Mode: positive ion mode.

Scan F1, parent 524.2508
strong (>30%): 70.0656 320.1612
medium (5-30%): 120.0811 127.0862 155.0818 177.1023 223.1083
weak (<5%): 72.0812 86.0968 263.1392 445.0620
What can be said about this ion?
C27H34N5O6+; most likely C27H33N5O6 as [M+H]+. No structure assigned. Likely class: Polypeptides. Confidence 0.99. Retention 5.5 min.
Annotated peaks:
70.0656 C4H8N+
120.0811 C8H10N+
127.0862 C6H11N2O+
155.0818 C7H11N2O2+
177.1023 C10H13N2O+
223.1083 C11H15N2O3+
320.1612 C16H22N3O4+
Possible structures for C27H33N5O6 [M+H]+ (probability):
NCC(=O)NC(Cc1ccccc1)C(=O)N1CCCC1C(=O)NCC(=O)NC(Cc1ccccc1)C(=O)O (in silico): 0.21
something else: 0.79

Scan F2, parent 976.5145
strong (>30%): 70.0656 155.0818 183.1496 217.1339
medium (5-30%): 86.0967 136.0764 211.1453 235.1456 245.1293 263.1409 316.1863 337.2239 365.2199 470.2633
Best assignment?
C49H70N9O12+; most likely C49H69N9O12 as [M+H]+. No structure assigned. Likely class: Carboxylic acids and derivatives. Confidence 0.94. Retention 5.9 min.
Annotated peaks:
70.0656 C4H8N+
86.0967 C5H12N+
136.0764 C8H10NO+
155.0818 C7H11N2O2+
183.1496 C10H19N2O+
211.1453 C11H19N2O2+
217.1339 C13H17N2O+
245.1293 C14H17N2O2+
337.2239 C17H29N4O3+
Possible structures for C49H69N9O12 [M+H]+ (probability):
CCC(C)C(NC(=O)C1CCCN1C(=O)CNC(=O)C1CCCN1C(=O)C(Cc1ccccc1)NC(=O)C1CCCN1C(=O)C(NC(=O)C(N)Cc1ccc(O)cc1)C(C)C)C(=O)NC(CO)C(=O)O (in silico): 0.11
something else: 0.89

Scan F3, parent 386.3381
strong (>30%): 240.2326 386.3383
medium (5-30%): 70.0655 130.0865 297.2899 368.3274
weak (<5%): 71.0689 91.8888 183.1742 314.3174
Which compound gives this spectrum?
C21H44N3O3+; most likely C21H43N3O3 as [M+H]+. No structure assigned. Confidence 0.91. Retention 6.9 min.
Annotated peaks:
70.0655 C4H8N+
130.0865 C6H12NO2+
240.2326 C15H30NO+
297.2899 C18H37N2O+
314.3174 C18H40N3O+
368.3274 C21H42N3O2+
386.3383 C21H44N3O3+ (precursor)

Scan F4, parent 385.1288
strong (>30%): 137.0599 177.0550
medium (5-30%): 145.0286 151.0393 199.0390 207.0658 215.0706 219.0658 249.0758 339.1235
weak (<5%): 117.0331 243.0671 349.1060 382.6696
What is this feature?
Ion formula C21H21O7+; adduct and structure open. Confidence 1.00. Retention 7.5 min.
Annotated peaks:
137.0599 C8H9O2+
145.0286 C9H5O2+
151.0393 C8H7O3+
177.0550 C10H9O3+
199.0390 C12H7O3+
207.0658 C11H11O4+
215.0706 C13H11O3+
219.0658 C12H11O4+
249.0758 C13H13O5+
339.1235 C20H19O5+

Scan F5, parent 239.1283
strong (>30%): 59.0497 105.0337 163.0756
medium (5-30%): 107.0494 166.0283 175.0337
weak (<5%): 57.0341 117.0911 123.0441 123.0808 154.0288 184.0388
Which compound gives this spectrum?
C13H19O4+; most likely C13H18O4 as [M+H]+. No structure assigned. Confidence 0.96. Retention 7.9 min.
Annotated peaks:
57.0341 C3H5O+
59.0497 C3H7O+
105.0337 C7H5O+
107.0494 C7H7O+
117.0911 C6H13O2+
163.0756 C10H11O2+
Possible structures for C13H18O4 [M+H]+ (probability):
2-[2-(2-methoxyethoxy)ethoxy]-1-phenylethanone, COCCOCCOCC(=O)c1ccccc1: 0.14
1-(2-hydroxypropoxy)propan-2-yl benzoate, CC(O)COCC(C)OC(=O)c1ccccc1: 0.09
something else: 0.77

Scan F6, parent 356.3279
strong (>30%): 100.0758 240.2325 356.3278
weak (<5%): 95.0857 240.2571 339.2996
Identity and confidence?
Level 4: C20H41N3O2 | [M+H]+. Retention 8.0 min.
Annotated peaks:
100.0758 C5H10NO+
240.2325 C15H30NO+
356.3278 C20H42N3O2+ (precursor)

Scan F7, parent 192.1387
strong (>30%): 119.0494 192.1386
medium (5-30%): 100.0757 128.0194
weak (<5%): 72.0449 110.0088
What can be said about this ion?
Ion formula C12H18NO+; adduct and structure open. Likely class: Benzene and substituted derivatives. Confidence 1.00. Retention 8.1 min.
Annotated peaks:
100.0757 C5H10NO+
119.0494 C8H7O+
192.1386 C12H18NO+ (precursor)

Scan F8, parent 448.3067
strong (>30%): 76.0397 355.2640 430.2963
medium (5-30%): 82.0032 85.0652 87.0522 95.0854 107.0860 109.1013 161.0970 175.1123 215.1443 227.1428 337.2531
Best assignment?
Ion formula C26H42NO5+; adduct and structure open. Confidence 1.00. Retention 9.1 min.
Annotated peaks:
76.0397 C2H6NO2+
85.0652 C5H9O+
95.0854 C7H11+
107.0860 C8H11+
109.1013 C8H13+
161.0970 C11H13O+
175.1123 C12H15O+
215.1443 C15H19O+
227.1428 C16H19O+
337.2531 C24H33O+
355.2640 C24H35O2+
430.2963 C26H40NO4+

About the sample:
Organism or sample type: Clostridium coccoides
Acquired on: Q Exactive
Preparation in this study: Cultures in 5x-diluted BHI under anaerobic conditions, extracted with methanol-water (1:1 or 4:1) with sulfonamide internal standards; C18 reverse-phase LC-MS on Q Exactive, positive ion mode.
Run details: extract: methanol-water (1:1); time: 48 h; method: C18 reverse phase, positive mode, Q Exactive; setting: anaerobic culture; medium: diluted BHI (5x) with added chemical compounds
Data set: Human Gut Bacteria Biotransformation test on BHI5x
